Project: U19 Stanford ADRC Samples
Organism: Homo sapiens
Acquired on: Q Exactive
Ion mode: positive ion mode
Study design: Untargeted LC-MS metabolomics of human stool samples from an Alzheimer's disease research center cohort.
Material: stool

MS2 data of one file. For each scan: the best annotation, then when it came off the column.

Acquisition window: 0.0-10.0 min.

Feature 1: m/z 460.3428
m/z 119.0858 intensité 999 "C9H11+"
m/z 165.0914 intensité 419 "C10H13O2+"
m/z 243.2112 intensité 339 "C18H27+"
m/z 443.3160 intensité 264 "C28H43O4+"
m/z 95.0856 intensité 241 "C7H11+"
m/z 205.1228 intensité 195 "C13H17O2+"
m/z 107.0858 intensité 194 "C8H11+"
m/z 425.3043 intensité 186 "C28H41O3+"
m/z 109.1015 intensité 181 "C8H13+"
m/z 135.0809 intensité 159 "C9H11O+"
m/z 120.0892 intensité 142
m/z 81.0701 intensité 142 "C6H9+"
m/z 179.0706 intensité 137 "C10H11O3+"
m/z 397.3106 intensité 137 "C27H41O2+"
m/z 137.1330 intensité 110 "C10H17+"
m/z 171.1022 intensité 102 "C9H15O3+"
m/z 444.3177 intensité 100
m/z 123.1174 intensité 96 "C9H15+"
m/z 149.1326 intensité 93 "C11H17+"
m/z 458.2432 intensité 82
m/z 293.1955 intensité 76
m/z 383.9224 intensité 73
Call: Composition C28H46NO4+; not identified further. (p = 0.99). RT 6.6 min.

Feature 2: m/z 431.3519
m/z 151.0756 intensité 999 "C9H11O2+"
m/z 119.0858 intensité 142 "C9H11+"
m/z 431.3523 intensité 102 "precursor"
m/z 90.9767 intensité 95
m/z 221.1174 intensité 92 "C13H17O3+"
m/z 191.1071 intensité 90 "C12H15O2+"
m/z 152.0789 intensité 81
m/z 83.0857 intensité 62 "C6H11+"
m/z 158.9642 intensité 60
m/z 135.0808 intensité 59 "C9H11O+"
m/z 177.0913 intensité 57 "C11H13O2+"
m/z 226.9517 intensité 56
m/z 95.0856 intensité 52 "C7H11+"
m/z 69.0703 intensité 51 "C5H9+"
m/z 205.1226 intensité 51 "C13H17O2+"
m/z 57.0704 intensité 43 "C4H9+"
m/z 203.1072 intensité 42 "C13H15O2+"
m/z 97.1013 intensité 42 "C7H13+"
m/z 217.1225 intensité 42 "C14H17O2+"
m/z 81.0701 intensité 39
m/z 231.1377 intensité 39
m/z 109.1014 intensité 37
Call: Composition C28H47O3+; not identified further. (p = 1.00). RT 6.2 min.

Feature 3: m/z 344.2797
m/z 76.0396 intensité 999 "C2H6NO2+"
m/z 163.0754 intensité 320 "C10H11O2+"
m/z 105.0337 intensité 255 "C7H5O+"
m/z 303.1910 intensité 249
m/z 164.0790 intensité 177
m/z 69.0702 intensité 140 "C5H9+"
m/z 326.2690 intensité 132 "C19H36NO3+"
m/z 95.0856 intensité 128 "C7H11+"
m/z 106.0369 intensité 112
m/z 81.0700 intensité 105 "C6H9+"
m/z 135.1170 intensité 101 "C10H15+"
m/z 83.0855 intensité 90 "C6H11+"
m/z 121.1014 intensité 89 "C9H13+"
m/z 97.1014 intensité 74 "C7H13+"
m/z 62.9822 intensité 74
m/z 71.0859 intensité 69 "C5H11+"
m/z 107.0856 intensité 57 "C8H11+"
m/z 90.9767 intensité 57
m/z 109.1014 intensité 57 "C8H13+"
m/z 57.0704 intensité 54 "C4H9+"
m/z 233.2267 intensité 50 "C17H29+"
m/z 55.0548 intensité 47 "C4H7+"
Call: Composition C19H38NO4+; not identified further. (p = 1.00). RT 5.8 min.

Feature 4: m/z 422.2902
m/z 127.1120 intensité 999 "C8H15O+"
m/z 109.1014 intensité 459 "C8H13+"
m/z 149.0236 intensité 357 "C8H5O3+"
m/z 71.0859 intensité 125 "C5H11+"
m/z 180.9901 intensité 113
m/z 95.0855 intensité 78 "C7H11+"
m/z 81.0701 intensité 77 "C6H9+"
m/z 90.9767 intensité 75
m/z 128.1154 intensité 69
m/z 57.0704 intensité 61 "C4H9+"
m/z 133.0861 intensité 61
m/z 107.0857 intensité 58 "C8H11+"
m/z 82.9451 intensité 56
m/z 121.1013 intensité 56 "C9H13+"
m/z 161.1328 intensité 54 "C12H17+"
m/z 149.1326 intensité 53 "C11H17+"
m/z 67.0546 intensité 52 "C5H7+"
m/z 105.0699 intensité 51 "C8H9+"
m/z 119.0859 intensité 47 "C9H11+"
m/z 89.0597 intensité 46
m/z 159.1170 intensité 45 "C12H15+"
m/z 69.0702 intensité 44 "C5H9+"
Call: Composition C24H40NO5+; not identified further. (p = 0.94). RT 6.5 min.
Structure candidates for C24H36O5 [M+NH4]+, most likely first: 0.11 CCCCC(CC)COC(=O)c1ccccc1C(=O)OCC(CC)CCC(C)=O (in silico); 0.89 something else

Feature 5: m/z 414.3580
m/z 132.1023 intensité 999 "C6H14NO2+"
m/z 86.0966 intensité 922 "C5H12N+"
m/z 119.0859 intensité 465 "C9H11+"
m/z 346.2414 intensité 292
m/z 345.2379 intensité 234
m/z 81.0337 intensité 99 "C5H5O+"
m/z 95.0857 intensité 82 "C7H11+"
m/z 135.0807 intensité 81 "C9H11O+"
m/z 81.0701 intensité 81 "C6H9+"
m/z 109.1014 intensité 76 "C8H13+"
m/z 396.3479 intensité 70 "C24H46NO3+"
m/z 83.0857 intensité 65 "C6H11+"
m/z 191.1071 intensité 61 "C12H15O2+"
m/z 69.0702 intensité 55 "C5H9+"
m/z 133.1057 intensité 53
m/z 151.0755 intensité 49 "C9H11O2+"
m/z 87.0999 intensité 47
m/z 67.0546 intensité 47 "C5H7+"
m/z 91.8915 intensité 44
m/z 107.0857 intensité 44 "C8H11+"
m/z 131.0859 intensité 42 "C10H11+"
m/z 123.1172 intensité 42 "C9H15+"
Call: Composition C24H48NO4+; not identified further. (p = 1.00). RT 6.0 min.

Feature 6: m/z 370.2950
m/z 227.1281 intensité 999 "C12H19O4+"
m/z 121.0651 intensité 727 "C8H9O+"
m/z 165.0912 intensité 546 "C10H13O2+"
m/z 71.0858 intensité 441 "C5H11+"
m/z 89.0598 intensité 372
m/z 85.1013 intensité 220 "C6H13+"
m/z 133.0864 intensité 220
m/z 57.0704 intensité 199 "C4H9+"
m/z 93.0699 intensité 152 "C7H9+"
m/z 228.1311 intensité 149
m/z 329.2647 intensité 133
m/z 91.0545 intensité 93 "C7H7+"
m/z 91.8923 intensité 82
m/z 95.0858 intensité 66 "C7H11+"
m/z 81.0702 intensité 64 "C6H9+"
m/z 123.1173 intensité 60 "C9H15+"
m/z 109.1015 intensité 57 "C8H13+"
m/z 139.0758 intensité 53 "C8H11O2+"
m/z 119.0860 intensité 48 "C9H11+"
m/z 62.0605 intensité 44
m/z 149.0970 intensité 43 "C10H13O+"
m/z 294.9050 intensité 42
Call: C21H40NO4+; most likely C21H36O4 as [M+NH4]+. No structure assigned. Likely class: Phenol ethers. (p = 0.95). RT 5.9 min.
Structure candidates for C21H36O4 [M+NH4]+, most likely first: 0.30 CCCCCCC(C)(C)c1ccc(OCCOCCOCCO)cc1; 0.70 something else

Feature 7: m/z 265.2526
m/z 265.2529 intensité 999 "precursor"
m/z 95.0857 intensité 616 "C7H11+"
m/z 247.2420 intensité 612 "C18H31+"
m/z 69.0702 intensité 474 "C5H9+"
m/z 83.0857 intensité 446 "C6H11+"
m/z 121.1013 intensité 437 "C9H13+"
m/z 97.1013 intensité 407 "C7H13+"
m/z 109.1014 intensité 380 "C8H13+"
m/z 81.0700 intensité 376 "C6H9+"
m/z 135.1171 intensité 368 "C10H15+"
m/z 149.1329 intensité 225 "C11H17+"
m/z 107.0859 intensité 221 "C8H11+"
m/z 163.1486 intensité 217 "C12H19+"
m/z 67.0547 intensité 212 "C5H7+"
m/z 55.0549 intensité 196 "C4H7+"
m/z 57.0704 intensité 186 "C4H9+"
m/z 98.9845 intensité 185
m/z 123.1172 intensité 182 "C9H15+"
m/z 97.0652 intensité 162 "C6H9O+"
m/z 111.1172 intensité 145 "C8H15+"
m/z 165.1644 intensité 136 "C12H21+"
m/z 122.0717 intensité 124
Call: Composition C18H33O+; not identified further. (p = 1.00). RT 6.0 min.

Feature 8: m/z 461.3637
m/z 165.0912 intensité 999 "C10H13O2+"
m/z 179.0706 intensité 555 "C10H11O3+"
m/z 205.1225 intensité 175 "C13H17O2+"
m/z 81.0701 intensité 162 "C6H9+"
m/z 57.0704 intensité 150 "C4H9+"
m/z 109.1012 intensité 150 "C8H13+"
m/z 91.8922 intensité 145
m/z 119.0859 intensité 136 "C9H11+"
m/z 83.0857 intensité 135 "C6H11+"
m/z 164.0830 intensité 123 "C10H12O2+•"
m/z 144.0812 intensité 116
m/z 135.0807 intensité 111 "C9H11O+"
m/z 316.2995 intensité 95
m/z 180.0741 intensité 94
m/z 443.3516 intensité 93 "C29H47O3+"
m/z 95.0854 intensité 87 "C7H11+"
m/z 69.0703 intensité 85 "C5H9+"
m/z 193.8903 intensité 85
m/z 398.9859 intensité 76
m/z 93.0699 intensité 75 "C7H9+"
m/z 120.0892 intensité 74
m/z 179.1064 intensité 73 "C11H15O2+"
Call: Composition C29H49O4+; not identified further. Likely class: Prenol lipids. (p = 1.00). RT 7.0 min.

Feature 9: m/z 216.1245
m/z 216.1244 intensité 999 "precursor"
m/z 200.0934 intensité 911 "C10H10N5+"
m/z 175.0984 intensité 790 "C9H11N4+"
m/z 134.0716 intensité 764 "C7H8N3+"
m/z 176.0933 intensité 381 "C8H10N5+"
m/z 135.0668 intensité 367 "C6H7N4+"
m/z 161.0826 intensité 363 "C8H9N4+"
m/z 173.0824 intensité 330 "C9H9N4+"
m/z 151.9414 intensité 297
m/z 133.9308 intensité 292
m/z 148.0875 intensité 291 "C8H10N3+"
m/z 174.0907 intensité 267 "C9H10N4+•"
m/z 149.0828 intensité 238 "C7H9N4+"
m/z 177.1014 intensité 230
m/z 97.0763 intensité 198 "C5H9N2+"
m/z 110.0717 intensité 192 "C5H8N3+"
m/z 122.0718 intensité 190 "C6H8N3+"
m/z 81.0451 intensité 189 "C4H5N2+"
m/z 176.1060 intensité 182 "C9H12N4+•"
m/z 159.0672 intensité 160 "C8H7N4+"
m/z 133.0641 intensité 157 "C7H7N3+•"
m/z 135.0797 intensité 157 "C7H9N3+•"
Call: Composition C11H14N5+; not identified further. Another ion of the same compound would help confirm this. (p = 0.96). RT 7.7 min.

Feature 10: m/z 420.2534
m/z 420.2537 intensité 999 "precursor"
m/z 105.0701 intensité 891 "C8H9+"
m/z 296.1285 intensité 195 "C18H18NO3+"
m/z 328.1909 intensité 88 "C20H26NO3+"
m/z 106.0734 intensité 75
m/z 192.0659 intensité 71 "C10H10NO3+"
m/z 316.1907 intensité 49 "C19H26NO3+"
m/z 297.1319 intensité 42
m/z 268.1335 intensité 37 "C17H18NO2+"
m/z 204.0659 intensité 36 "C11H10NO3+"
m/z 149.0599 intensité 24
m/z 132.0811 intensité 23
m/z 322.1442 intensité 23
m/z 206.0818 intensité 21
Call: C27H34NO3+; most likely C27H33NO3 as [M+H]+. No structure assigned. (p = 0.97). RT 5.9 min.
Structure candidates for C27H33NO3 [M+H]+, most likely first: 0.44 Isohericerin, COc1cc2c(c(O)c1CC=C(C)CCC=C(C)C)CN(CCc1ccccc1)C2=O; 0.24 Hericerin, COc1cc2c(c(O)c1CC=C(C)CCC=C(C)C)C(=O)N(CCc1ccccc1)C2; 0.04 COc1cc2c(c(O)c1CC=C(C)CCC=C(C)C)CN(Cc1ccc(C)cc1)C2=O; 0.28 something else

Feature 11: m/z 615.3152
m/z 202.0844 intensité 999 "C10H13NNaO2+"
m/z 315.1679 intensité 843
m/z 327.1680 intensité 276
m/z 148.0733 intensité 226 "C7H11NNaO+"
m/z 203.0876 intensité 124
m/z 311.1370 intensité 106 "C16H20N2NaO3+"
m/z 316.1710 intensité 105
m/z 91.8906 intensité 68
m/z 184.0739 intensité 65 "C10H11NNaO+"
m/z 91.8933 intensité 59
m/z 319.2255 intensité 54 "C18H32NaO3+"
m/z 531.7028 intensité 54
m/z 301.3278 intensité 50
m/z 168.8004 intensité 49
m/z 167.8840 intensité 48
m/z 391.3721 intensité 47
m/z 148.0682 intensité 47
m/z 211.9918 intensité 46 "C4H3N3NaO6+"
m/z 123.8880 intensité 45
m/z 320.8209 intensité 45
m/z 127.9139 intensité 45
m/z 291.0237 intensité 45
Call: C33H44N4NaO6+; most likely C33H44N4O6 as [M+Na]+. No structure assigned. (p = 0.93). RT 5.8 min.
Structure candidates for C33H44N4O6 [M+Na]+, most likely first: 0.14 C=CC1=C(C)C(Cc2[nH]c(CC3=C(CCC(=O)O)C(C)C(=CC4NC(=O)C(C)C4CC)N3)c(CCC(=O)O)c2C)NC1=O; 0.86 something else

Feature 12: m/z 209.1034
m/z 168.0770 intensité 999 "C7H10N3O2+"
m/z 163.0981 intensité 233 "C8H11N4+"
m/z 150.0665 intensité 230 "C7H8N3O+"
m/z 122.0715 intensité 161 "C6H8N3+"
m/z 164.0823 intensité 108 "C8H10N3O+"
m/z 110.0714 intensité 103 "C5H8N3+"
m/z 209.1032 intensité 97 "precursor"
m/z 117.9597 intensité 93
m/z 124.0874 intensité 87 "C6H10N3+"
m/z 111.0556 intensité 78 "C5H7N2O+"
m/z 112.0871 intensité 75 "C5H10N3+"
m/z 97.0761 intensité 71 "C5H9N2+"
m/z 87.0443 intensité 63 "C4H7O2+"
m/z 139.0982 intensité 59 "C6H11N4+"
m/z 111.0917 intensité 53 "C6H11N2+"
m/z 83.0606 intensité 53 "C4H7N2+"
m/z 150.1027 intensité 52 "C8H12N3+"
m/z 126.1031 intensité 49 "C6H12N3+"
m/z 109.0763 intensité 48 "C6H9N2+"
m/z 59.0609 intensité 47 "C2H7N2+"
m/z 138.1030 intensité 47 "C7H12N3+"
m/z 165.1137 intensité 46 "C8H13N4+"
Call: Ion formula probably C9H13N4O2+. (p = 0.88). RT 8.0 min.
